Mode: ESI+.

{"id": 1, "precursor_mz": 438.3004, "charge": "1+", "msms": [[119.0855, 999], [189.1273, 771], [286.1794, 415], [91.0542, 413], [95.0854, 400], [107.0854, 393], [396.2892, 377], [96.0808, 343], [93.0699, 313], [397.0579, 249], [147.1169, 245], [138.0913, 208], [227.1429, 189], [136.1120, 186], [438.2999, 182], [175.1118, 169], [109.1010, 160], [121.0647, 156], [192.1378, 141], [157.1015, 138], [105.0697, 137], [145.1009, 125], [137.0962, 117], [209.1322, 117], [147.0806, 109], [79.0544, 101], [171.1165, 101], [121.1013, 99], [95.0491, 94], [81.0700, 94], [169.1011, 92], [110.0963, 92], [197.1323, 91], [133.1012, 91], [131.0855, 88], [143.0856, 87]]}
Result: The ion is C28H40NO3+. Eluted at 10.4 min.
Annotated peaks: 79.0544 C6H7+; 81.0700 C6H9+; 91.0542 C7H7+; 93.0699 C7H9+; 95.0491 C6H7O+; 95.0854 C7H11+; 96.0808 C6H10N+; 105.0697 C8H9+; 107.0854 C8H11+; 109.1010 C8H13+; 110.0963 C7H12N+; 119.0855 C9H11+; 121.0647 C8H9O+; 131.0855 C10H11+; 136.1120 C9H14N+; 137.0962 C9H13O+; 138.0913 C8H12NO+; 143.0856 C11H11+; 147.0806 C10H11O+; 147.1169 C11H15+; 157.1015 C12H13+; 169.1011 C13H13+; 171.1165 C13H15+; 175.1118 C12H15O+; 189.1273 C13H17O+; 192.1378 C12H18NO+; 197.1323 C15H17+; 209.1322 C16H17+; 227.1429 C16H19O+; 286.1794 C18H24NO2+; 396.2892 C26H38NO2+ (C2H2O lost); 438.2999 C28H40NO3+ precursor

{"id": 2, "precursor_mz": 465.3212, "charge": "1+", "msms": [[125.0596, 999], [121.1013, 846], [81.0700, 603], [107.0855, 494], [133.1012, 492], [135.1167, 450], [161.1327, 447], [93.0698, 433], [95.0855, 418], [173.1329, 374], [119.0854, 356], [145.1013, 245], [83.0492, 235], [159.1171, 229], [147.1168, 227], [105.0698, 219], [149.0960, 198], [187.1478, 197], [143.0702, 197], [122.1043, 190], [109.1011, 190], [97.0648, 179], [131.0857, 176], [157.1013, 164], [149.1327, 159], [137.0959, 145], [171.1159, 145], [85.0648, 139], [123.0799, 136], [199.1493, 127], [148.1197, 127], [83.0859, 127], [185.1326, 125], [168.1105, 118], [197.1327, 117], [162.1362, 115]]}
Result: The ion is C27H45O6+. Eluted at 10.2 min.
Annotated peaks: 81.0700 C6H9+; 83.0492 C5H7O+; 83.0859 C6H11+; 85.0648 C5H9O+; 93.0698 C7H9+; 95.0855 C7H11+; 97.0648 C6H9O+; 105.0698 C8H9+; 107.0855 C8H11+; 109.1011 C8H13+; 119.0854 C9H11+; 123.0799 C8H11O+; 125.0596 C7H9O2+; 131.0857 C10H11+; 135.1167 C10H15+; 137.0959 C9H13O+; 143.0702 C7H11O3+; 147.1168 C11H15+; 149.0960 C10H13O+; 149.1327 C11H17+; 157.1013 C12H13+; 161.1327 C12H17+; 171.1159 C13H15+; 173.1329 C13H17+; 185.1326 C14H17+; 187.1478 C14H19+; 197.1327 C15H17+

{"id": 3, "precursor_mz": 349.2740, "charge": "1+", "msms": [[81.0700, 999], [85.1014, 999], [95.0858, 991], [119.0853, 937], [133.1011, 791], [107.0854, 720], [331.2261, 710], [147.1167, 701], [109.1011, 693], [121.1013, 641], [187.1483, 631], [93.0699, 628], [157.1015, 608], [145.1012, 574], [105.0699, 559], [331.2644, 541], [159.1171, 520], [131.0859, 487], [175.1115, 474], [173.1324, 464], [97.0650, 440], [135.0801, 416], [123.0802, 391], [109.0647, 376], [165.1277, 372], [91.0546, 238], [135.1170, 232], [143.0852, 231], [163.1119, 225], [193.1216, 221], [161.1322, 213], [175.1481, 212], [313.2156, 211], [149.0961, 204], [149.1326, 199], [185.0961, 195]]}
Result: C22H37O3+; most likely C22H36O3 as [M+H]+. No structure assigned. Eluted at 10.2 min.
Annotated peaks: 81.0700 C6H9+; 85.1014 C6H13+; 91.0546 C7H7+; 93.0699 C7H9+; 95.0858 C7H11+; 97.0650 C6H9O+; 105.0699 C8H9+; 107.0854 C8H11+; 109.0647 C7H9O+; 109.1011 C8H13+; 119.0853 C9H11+; 123.0802 C8H11O+; 131.0859 C10H11+; 135.0801 C9H11O+; 135.1170 C10H15+; 143.0852 C11H11+; 147.1167 C11H15+; 149.0961 C10H13O+; 149.1326 C11H17+; 157.1015 C12H13+; 161.1322 C12H17+; 163.1119 C11H15O+; 165.1277 C11H17O+; 173.1324 C13H17+; 175.1115 C12H15O+; 175.1481 C13H19+; 185.0961 C13H13O+; 187.1483 C14H19+; 193.1216 C12H17O2+; 331.2644 C22H35O2+ (H2O lost)

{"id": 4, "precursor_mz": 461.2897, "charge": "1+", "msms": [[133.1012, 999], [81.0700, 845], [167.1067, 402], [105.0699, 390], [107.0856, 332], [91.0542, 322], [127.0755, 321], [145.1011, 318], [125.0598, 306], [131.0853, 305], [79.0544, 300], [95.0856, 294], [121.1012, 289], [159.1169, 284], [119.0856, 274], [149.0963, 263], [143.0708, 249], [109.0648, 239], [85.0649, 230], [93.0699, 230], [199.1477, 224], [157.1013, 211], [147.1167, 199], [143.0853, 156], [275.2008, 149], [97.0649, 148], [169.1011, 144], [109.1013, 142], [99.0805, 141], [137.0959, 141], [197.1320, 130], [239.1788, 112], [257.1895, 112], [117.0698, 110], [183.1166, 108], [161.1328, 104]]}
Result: The ion is C27H41O6+. Eluted at 10.4 min.
Annotated peaks: 79.0544 C6H7+; 81.0700 C6H9+; 85.0649 C5H9O+; 91.0542 C7H7+; 93.0699 C7H9+; 95.0856 C7H11+; 97.0649 C6H9O+; 99.0805 C6H11O+; 105.0699 C8H9+; 107.0856 C8H11+; 109.0648 C7H9O+; 109.1013 C8H13+; 117.0698 C9H9+; 119.0856 C9H11+; 125.0598 C7H9O2+; 127.0755 C7H11O2+; 131.0853 C10H11+; 137.0959 C9H13O+; 143.0708 C7H11O3+; 143.0853 C11H11+; 147.1167 C11H15+; 149.0963 C10H13O+; 157.1013 C12H13+; 161.1328 C12H17+; 167.1067 C10H15O2+; 169.1011 C13H13+; 183.1166 C14H15+; 197.1320 C15H17+; 199.1477 C15H19+; 239.1788 C18H23+; 257.1895 C18H25O+; 275.2008 C18H27O2+

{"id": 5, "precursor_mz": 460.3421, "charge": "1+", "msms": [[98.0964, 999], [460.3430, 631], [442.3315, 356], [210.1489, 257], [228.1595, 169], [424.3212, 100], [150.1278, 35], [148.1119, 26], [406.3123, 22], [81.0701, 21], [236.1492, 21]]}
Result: The ion is C28H46NO4+. Eluted at 10.1 min.
Annotated peaks: 98.0964 C6H12N+; 210.1489 C12H20NO2+; 228.1595 C12H22NO3+; 424.3212 C28H42NO2+ (2 H2O lost); 442.3315 C28H44NO3+ (H2O lost); 460.3430 C28H46NO4+ precursor

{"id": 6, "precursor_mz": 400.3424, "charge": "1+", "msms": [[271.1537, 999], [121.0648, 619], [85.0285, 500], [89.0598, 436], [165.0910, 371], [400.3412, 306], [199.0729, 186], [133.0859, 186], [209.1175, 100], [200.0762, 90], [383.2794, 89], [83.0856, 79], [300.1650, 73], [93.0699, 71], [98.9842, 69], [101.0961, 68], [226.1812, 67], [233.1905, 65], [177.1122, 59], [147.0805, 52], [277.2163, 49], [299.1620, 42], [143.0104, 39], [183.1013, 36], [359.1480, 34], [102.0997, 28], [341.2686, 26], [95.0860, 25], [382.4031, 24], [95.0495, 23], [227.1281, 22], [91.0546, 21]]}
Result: acylcarnitine; CAR 16:0; C23H45NO4; [M+H]+. Eluted at 10.4 min.
Annotated peaks: 83.0856 C6H11+; 85.0285 C4H5O2+; 93.0699 C7H9+; 101.0961 C6H13O+; 121.0648 C8H9O+; 147.0805 C10H11O+; 165.0910 C10H13O2+; 209.1175 C12H17O3+; 400.3412 C23H46NO4+ precursor

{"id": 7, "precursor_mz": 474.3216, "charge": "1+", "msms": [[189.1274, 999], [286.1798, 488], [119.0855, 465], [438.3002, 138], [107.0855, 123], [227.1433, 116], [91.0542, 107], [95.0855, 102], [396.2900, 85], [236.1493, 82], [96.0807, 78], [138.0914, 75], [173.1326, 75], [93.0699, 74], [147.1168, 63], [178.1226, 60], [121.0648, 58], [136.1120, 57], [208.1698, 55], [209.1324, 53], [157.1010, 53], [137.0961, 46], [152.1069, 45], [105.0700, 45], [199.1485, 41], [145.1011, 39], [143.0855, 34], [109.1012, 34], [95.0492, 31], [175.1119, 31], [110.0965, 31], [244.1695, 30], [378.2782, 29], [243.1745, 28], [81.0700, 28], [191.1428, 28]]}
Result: The ion is C28H44NO5+. Eluted at 10.3 min.
Annotated peaks: 91.0542 C7H7+; 93.0699 C7H9+; 95.0855 C7H11+; 96.0807 C6H10N+; 105.0700 C8H9+; 107.0855 C8H11+; 119.0855 C9H11+; 121.0648 C8H9O+; 136.1120 C9H14N+; 137.0961 C9H13O+; 138.0914 C8H12NO+; 147.1168 C11H15+; 152.1069 C9H14NO+; 157.1010 C12H13+; 173.1326 C13H17+; 178.1226 C11H16NO+; 189.1274 C13H17O+; 199.1485 C15H19+; 208.1698 C13H22NO+; 209.1324 C16H17+; 227.1433 C16H19O+; 236.1493 C10H22NO5+; 286.1798 C18H24NO2+; 396.2900 C26H38NO2+ (C2H6O3 lost); 438.3002 C28H40NO3+ (2 H2O lost)

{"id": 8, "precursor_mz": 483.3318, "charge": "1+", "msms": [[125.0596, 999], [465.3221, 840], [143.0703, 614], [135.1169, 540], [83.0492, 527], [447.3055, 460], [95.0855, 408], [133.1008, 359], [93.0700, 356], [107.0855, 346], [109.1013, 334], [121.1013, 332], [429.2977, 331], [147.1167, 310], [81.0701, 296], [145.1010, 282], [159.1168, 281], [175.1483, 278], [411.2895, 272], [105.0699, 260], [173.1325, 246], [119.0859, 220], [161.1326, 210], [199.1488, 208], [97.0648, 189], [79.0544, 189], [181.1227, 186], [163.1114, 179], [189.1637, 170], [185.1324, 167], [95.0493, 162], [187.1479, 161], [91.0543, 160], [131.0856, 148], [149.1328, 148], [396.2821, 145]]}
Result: The ion is C27H47O7+. Eluted at 10.2 min.
Annotated peaks: 79.0544 C6H7+; 81.0701 C6H9+; 83.0492 C5H7O+; 91.0543 C7H7+; 93.0700 C7H9+; 95.0493 C6H7O+; 95.0855 C7H11+; 97.0648 C6H9O+; 105.0699 C8H9+; 107.0855 C8H11+; 109.1013 C8H13+; 119.0859 C9H11+; 125.0596 C7H9O2+; 131.0856 C10H11+; 135.1169 C10H15+; 143.0703 C7H11O3+; 147.1167 C11H15+; 149.1328 C11H17+; 161.1326 C12H17+; 163.1114 C11H15O+; 173.1325 C13H17+; 175.1483 C13H19+; 181.1227 C11H17O2+; 185.1324 C14H17+; 187.1479 C14H19+; 189.1637 C14H21+; 199.1488 C15H19+; 411.2895 C27H39O3+ (H8O4 lost); 465.3221 C27H45O6+ (H2O lost)

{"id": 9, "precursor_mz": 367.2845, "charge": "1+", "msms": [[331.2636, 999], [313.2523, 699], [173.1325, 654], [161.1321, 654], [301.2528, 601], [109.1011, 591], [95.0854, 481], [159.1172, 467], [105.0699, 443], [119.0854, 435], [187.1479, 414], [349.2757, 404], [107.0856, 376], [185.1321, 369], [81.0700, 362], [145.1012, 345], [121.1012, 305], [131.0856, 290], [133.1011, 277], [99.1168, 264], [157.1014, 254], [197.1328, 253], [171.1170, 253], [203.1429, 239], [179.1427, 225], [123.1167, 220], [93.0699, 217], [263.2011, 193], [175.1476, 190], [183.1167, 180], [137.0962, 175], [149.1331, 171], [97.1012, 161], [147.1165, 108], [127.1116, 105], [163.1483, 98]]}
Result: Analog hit: Prostaglandin D1 Alcohol | CCCCCC(O)C=CC1C(=O)CC(O)C1CCCCCCCO | [M+H]+ | delta +26.0157 | +C2H2. That gives C22H38O4 ([M+H]+). The link is tentative. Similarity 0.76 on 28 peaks. Eluted at 10.1 min.
Annotated peaks: 81.0700 C6H9+; 93.0699 C7H9+; 95.0854 C7H11+; 105.0699 C8H9+; 107.0856 C8H11+; 109.1011 C8H13+; 119.0854 C9H11+; 123.1167 C9H15+; 131.0856 C10H11+; 147.1165 C11H15+; 149.1331 C11H17+; 157.1014 C12H13+; 161.1321 C12H17+; 163.1483 C12H19+; 171.1170 C13H15+; 173.1325 C13H17+; 175.1476 C13H19+; 183.1167 C14H15+; 185.1321 C14H17+; 187.1479 C14H19+; 197.1328 C15H17+; 263.2011 C17H27O2+; 313.2523 C22H33O+ (3 H2O lost); 331.2636 C22H35O2+ (2 H2O lost)

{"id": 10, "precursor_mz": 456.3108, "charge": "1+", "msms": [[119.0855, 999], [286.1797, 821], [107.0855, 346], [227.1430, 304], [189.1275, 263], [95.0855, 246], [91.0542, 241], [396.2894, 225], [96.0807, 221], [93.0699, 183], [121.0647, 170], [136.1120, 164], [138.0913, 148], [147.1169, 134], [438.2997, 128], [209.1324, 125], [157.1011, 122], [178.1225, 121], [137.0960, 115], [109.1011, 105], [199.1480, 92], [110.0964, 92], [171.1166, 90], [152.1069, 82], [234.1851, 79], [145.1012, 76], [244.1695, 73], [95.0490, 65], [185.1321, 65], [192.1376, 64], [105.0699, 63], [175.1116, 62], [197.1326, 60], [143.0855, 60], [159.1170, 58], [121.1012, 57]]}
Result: The ion is C28H42NO4+. Eluted at 10.3 min.
Annotated peaks: 91.0542 C7H7+; 93.0699 C7H9+; 95.0490 C6H7O+; 95.0855 C7H11+; 96.0807 C6H10N+; 105.0699 C8H9+; 107.0855 C8H11+; 109.1011 C8H13+; 110.0964 C7H12N+; 119.0855 C9H11+; 121.0647 C8H9O+; 136.1120 C9H14N+; 137.0960 C9H13O+; 138.0913 C8H12NO+; 143.0855 C11H11+; 147.1169 C11H15+; 152.1069 C9H14NO+; 157.1011 C12H13+; 171.1166 C13H15+; 175.1116 C12H15O+; 178.1225 C11H16NO+; 185.1321 C14H17+; 189.1275 C13H17O+; 192.1376 C12H18NO+; 197.1326 C15H17+; 199.1480 C15H19+; 209.1324 C16H17+; 227.1430 C16H19O+; 234.1851 C15H24NO+; 244.1695 C16H22NO+; 286.1797 C18H24NO2+; 396.2894 C26H38NO2+ (C2H4O2 lost); 438.2997 C28H40NO3+ (H2O lost)

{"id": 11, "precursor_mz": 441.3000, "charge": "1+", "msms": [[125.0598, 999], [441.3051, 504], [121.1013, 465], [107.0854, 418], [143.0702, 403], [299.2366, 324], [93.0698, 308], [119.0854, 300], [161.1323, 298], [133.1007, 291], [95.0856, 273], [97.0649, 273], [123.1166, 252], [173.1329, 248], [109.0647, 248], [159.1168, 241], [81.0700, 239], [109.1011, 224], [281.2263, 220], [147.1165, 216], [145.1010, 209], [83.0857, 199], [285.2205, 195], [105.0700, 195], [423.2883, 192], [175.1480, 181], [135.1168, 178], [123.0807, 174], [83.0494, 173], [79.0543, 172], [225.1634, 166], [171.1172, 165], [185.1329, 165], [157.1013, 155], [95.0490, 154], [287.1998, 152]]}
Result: No annotation. Eluted at 10.6 min.

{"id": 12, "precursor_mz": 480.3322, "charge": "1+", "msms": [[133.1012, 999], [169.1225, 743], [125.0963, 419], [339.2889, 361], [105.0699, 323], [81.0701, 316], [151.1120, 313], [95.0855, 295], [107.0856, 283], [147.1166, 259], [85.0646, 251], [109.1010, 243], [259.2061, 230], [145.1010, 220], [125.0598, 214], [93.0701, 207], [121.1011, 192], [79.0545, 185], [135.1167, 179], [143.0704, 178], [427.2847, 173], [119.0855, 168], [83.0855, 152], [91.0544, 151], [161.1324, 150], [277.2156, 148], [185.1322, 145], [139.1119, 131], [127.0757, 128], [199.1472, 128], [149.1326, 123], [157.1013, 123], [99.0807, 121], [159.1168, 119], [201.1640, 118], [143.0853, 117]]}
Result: The ion is C27H46NO6+. Eluted at 10.2 min.
Annotated peaks: 79.0545 C6H7+; 81.0701 C6H9+; 83.0855 C6H11+; 85.0646 C5H9O+; 91.0544 C7H7+; 93.0701 C7H9+; 95.0855 C7H11+; 99.0807 C6H11O+; 105.0699 C8H9+; 107.0856 C8H11+; 109.1010 C8H13+; 119.0855 C9H11+; 125.0598 C7H9O2+; 125.0963 C8H13O+; 127.0757 C7H11O2+; 135.1167 C10H15+; 139.1119 C9H15O+; 143.0704 C7H11O3+; 143.0853 C11H11+; 147.1166 C11H15+; 149.1326 C11H17+; 151.1120 C10H15O+; 157.1013 C12H13+; 161.1324 C12H17+; 169.1225 C10H17O2+; 185.1322 C14H17+; 199.1472 C15H19+; 201.1640 C15H21+; 259.2061 C18H27O+; 277.2156 C18H29O2+; 339.2889 C21H39O3+; 427.2847 C27H39O4+ (2 H2O + NH3 lost)

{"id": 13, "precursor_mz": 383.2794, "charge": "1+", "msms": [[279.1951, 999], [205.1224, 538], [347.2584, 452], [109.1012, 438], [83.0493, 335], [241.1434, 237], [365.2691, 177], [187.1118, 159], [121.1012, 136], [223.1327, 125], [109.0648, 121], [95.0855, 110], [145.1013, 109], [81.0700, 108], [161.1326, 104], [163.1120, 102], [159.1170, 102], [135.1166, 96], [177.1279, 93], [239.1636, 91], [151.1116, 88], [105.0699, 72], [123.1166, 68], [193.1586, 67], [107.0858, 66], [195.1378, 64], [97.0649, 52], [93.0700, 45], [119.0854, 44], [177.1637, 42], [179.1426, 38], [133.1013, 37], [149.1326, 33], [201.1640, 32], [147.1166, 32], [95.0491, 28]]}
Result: The ion is C22H39O5+. Eluted at 10.6 min.
Annotated peaks: 81.0700 C6H9+; 83.0493 C5H7O+; 93.0700 C7H9+; 95.0855 C7H11+; 97.0649 C6H9O+; 105.0699 C8H9+; 107.0858 C8H11+; 109.0648 C7H9O+; 109.1012 C8H13+; 119.0854 C9H11+; 123.1166 C9H15+; 135.1166 C10H15+; 151.1116 C10H15O+; 161.1326 C12H17+; 163.1120 C11H15O+; 177.1279 C12H17O+; 177.1637 C13H21+; 187.1118 C13H15O+; 193.1586 C13H21O+; 195.1378 C12H19O2+; 205.1224 C13H17O2+; 223.1327 C13H19O3+; 239.1636 C14H23O3+; 241.1434 C13H21O4+; 279.1951 C17H27O3+; 347.2584 C22H35O3+ (2 H2O lost); 365.2691 C22H37O4+ (H2O lost)

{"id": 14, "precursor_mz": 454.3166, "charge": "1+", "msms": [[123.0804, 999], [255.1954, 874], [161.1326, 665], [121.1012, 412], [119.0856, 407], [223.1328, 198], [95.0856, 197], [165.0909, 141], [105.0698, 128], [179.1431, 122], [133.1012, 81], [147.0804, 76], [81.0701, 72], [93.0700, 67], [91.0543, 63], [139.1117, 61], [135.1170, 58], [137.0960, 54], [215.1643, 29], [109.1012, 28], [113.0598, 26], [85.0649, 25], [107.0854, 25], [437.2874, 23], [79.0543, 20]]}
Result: Tentative composition C25H44NO6+. Eluted at 10.3 min.
Annotated peaks: 81.0701 C6H9+; 91.0543 C7H7+; 93.0700 C7H9+; 95.0856 C7H11+; 105.0698 C8H9+; 119.0856 C9H11+; 123.0804 C8H11O+; 135.1170 C10H15+; 137.0960 C9H13O+; 139.1117 C9H15O+; 147.0804 C10H11O+; 161.1326 C12H17+; 165.0909 C10H13O2+; 179.1431 C12H19O+; 223.1328 C13H19O3+; 255.1954 C15H27O3+

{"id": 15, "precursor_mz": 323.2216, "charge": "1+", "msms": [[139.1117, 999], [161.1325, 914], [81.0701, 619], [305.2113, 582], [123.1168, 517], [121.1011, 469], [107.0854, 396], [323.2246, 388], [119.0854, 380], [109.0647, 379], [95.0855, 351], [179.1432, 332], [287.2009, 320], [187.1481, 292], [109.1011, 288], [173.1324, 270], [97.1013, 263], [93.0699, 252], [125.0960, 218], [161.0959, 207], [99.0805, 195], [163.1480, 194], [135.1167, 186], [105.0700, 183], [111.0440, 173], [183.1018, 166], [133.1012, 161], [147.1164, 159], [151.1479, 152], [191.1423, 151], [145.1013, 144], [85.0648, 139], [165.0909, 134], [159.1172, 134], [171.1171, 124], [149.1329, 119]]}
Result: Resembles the [M+H-2H2O]+ spectrum of FA 18:2;O3 (m/z 293.2111); the precursor differs by +CH2O. Ion formula C19H31O4+. Treat the relationship as a lead only. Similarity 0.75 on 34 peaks. Eluted at 10.6 min.
Annotated peaks: 81.0701 C6H9+; 85.0648 C5H9O+; 93.0699 C7H9+; 95.0855 C7H11+; 97.1013 C7H13+; 99.0805 C6H11O+; 105.0700 C8H9+; 107.0854 C8H11+; 109.0647 C7H9O+; 109.1011 C8H13+; 119.0854 C9H11+; 123.1168 C9H15+; 125.0960 C8H13O+; 135.1167 C10H15+; 139.1117 C9H15O+; 147.1164 C11H15+; 149.1329 C11H17+; 161.0959 C11H13O+; 161.1325 C12H17+; 165.0909 C10H13O2+; 171.1171 C13H15+; 173.1324 C13H17+; 179.1432 C12H19O+; 191.1423 C13H19O+; 287.2009 C19H27O2+ (2 H2O lost); 305.2113 C19H29O3+ (H2O lost); 323.2246 C19H31O4+ precursor

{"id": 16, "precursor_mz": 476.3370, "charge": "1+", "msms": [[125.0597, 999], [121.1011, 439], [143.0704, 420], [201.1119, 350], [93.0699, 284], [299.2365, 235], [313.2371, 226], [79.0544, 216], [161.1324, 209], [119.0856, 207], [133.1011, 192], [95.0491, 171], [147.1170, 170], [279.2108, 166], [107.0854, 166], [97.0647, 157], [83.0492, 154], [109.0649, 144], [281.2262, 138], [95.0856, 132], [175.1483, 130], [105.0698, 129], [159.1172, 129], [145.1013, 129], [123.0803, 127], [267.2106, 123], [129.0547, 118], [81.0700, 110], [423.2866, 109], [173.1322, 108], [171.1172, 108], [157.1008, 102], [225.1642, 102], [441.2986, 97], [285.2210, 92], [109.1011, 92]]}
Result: The ion is C28H46NO5+. Eluted at 10.6 min.
Annotated peaks: 79.0544 C6H7+; 81.0700 C6H9+; 83.0492 C5H7O+; 93.0699 C7H9+; 95.0491 C6H7O+; 95.0856 C7H11+; 97.0647 C6H9O+; 105.0698 C8H9+; 107.0854 C8H11+; 109.0649 C7H9O+; 109.1011 C8H13+; 119.0856 C9H11+; 123.0803 C8H11O+; 125.0597 C7H9O2+; 129.0547 C6H9O3+; 143.0704 C7H11O3+; 147.1170 C11H15+; 157.1008 C12H13+; 161.1324 C12H17+; 171.1172 C13H15+; 173.1322 C13H17+; 175.1483 C13H19+; 201.1119 C10H17O4+; 225.1642 C17H21+; 267.2106 C20H27+; 281.2262 C21H29+; 285.2210 C20H29O+; 299.2365 C21H31O+; 313.2371 C18H33O4+; 441.2986 C28H41O4+ (H2O + NH3 lost)

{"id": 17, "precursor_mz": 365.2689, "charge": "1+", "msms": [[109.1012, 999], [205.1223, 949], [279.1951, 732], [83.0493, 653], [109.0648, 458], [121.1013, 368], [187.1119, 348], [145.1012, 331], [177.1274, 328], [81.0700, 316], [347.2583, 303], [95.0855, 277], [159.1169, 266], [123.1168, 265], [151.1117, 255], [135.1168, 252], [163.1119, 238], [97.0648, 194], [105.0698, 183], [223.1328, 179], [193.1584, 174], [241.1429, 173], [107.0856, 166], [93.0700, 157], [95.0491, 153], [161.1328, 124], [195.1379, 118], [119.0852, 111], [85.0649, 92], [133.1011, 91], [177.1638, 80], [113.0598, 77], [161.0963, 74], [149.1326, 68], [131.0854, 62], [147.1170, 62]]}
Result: The ion is C22H37O4+. Eluted at 10.6 min.
Annotated peaks: 81.0700 C6H9+; 83.0493 C5H7O+; 85.0649 C5H9O+; 93.0700 C7H9+; 95.0491 C6H7O+; 95.0855 C7H11+; 97.0648 C6H9O+; 105.0698 C8H9+; 107.0856 C8H11+; 109.0648 C7H9O+; 109.1012 C8H13+; 113.0598 C6H9O2+; 119.0852 C9H11+; 123.1168 C9H15+; 131.0854 C10H11+; 135.1168 C10H15+; 147.1170 C11H15+; 149.1326 C11H17+; 151.1117 C10H15O+; 161.0963 C11H13O+; 161.1328 C12H17+; 163.1119 C11H15O+; 177.1274 C12H17O+; 177.1638 C13H21+; 187.1119 C13H15O+; 193.1584 C13H21O+; 195.1379 C12H19O2+; 205.1223 C13H17O2+; 223.1328 C13H19O3+; 241.1429 C13H21O4+; 279.1951 C17H27O3+ (C5H10O lost); 347.2583 C22H35O3+ (H2O lost)

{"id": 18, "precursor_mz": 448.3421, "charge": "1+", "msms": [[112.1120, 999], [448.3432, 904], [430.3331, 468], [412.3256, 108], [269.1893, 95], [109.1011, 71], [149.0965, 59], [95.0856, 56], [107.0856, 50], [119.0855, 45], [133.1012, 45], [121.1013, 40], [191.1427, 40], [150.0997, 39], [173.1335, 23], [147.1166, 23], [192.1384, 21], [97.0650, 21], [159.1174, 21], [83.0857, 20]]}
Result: The ion is C27H46NO4+. Class: Steroids and steroid derivatives. Eluted at 10.3 min.
Annotated peaks: 95.0856 C7H11+; 107.0856 C8H11+; 109.1011 C8H13+; 112.1120 C7H14N+; 119.0855 C9H11+; 149.0965 C10H13O+; 430.3331 C27H44NO3+ (H2O lost); 448.3432 C27H46NO4+ precursor

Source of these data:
Source given for the study: environmental samples
MS platform: Q Exactive
Sample: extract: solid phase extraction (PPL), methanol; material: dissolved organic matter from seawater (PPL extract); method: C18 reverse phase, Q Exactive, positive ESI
Dataset: Lab ETNP 2017 and 2018
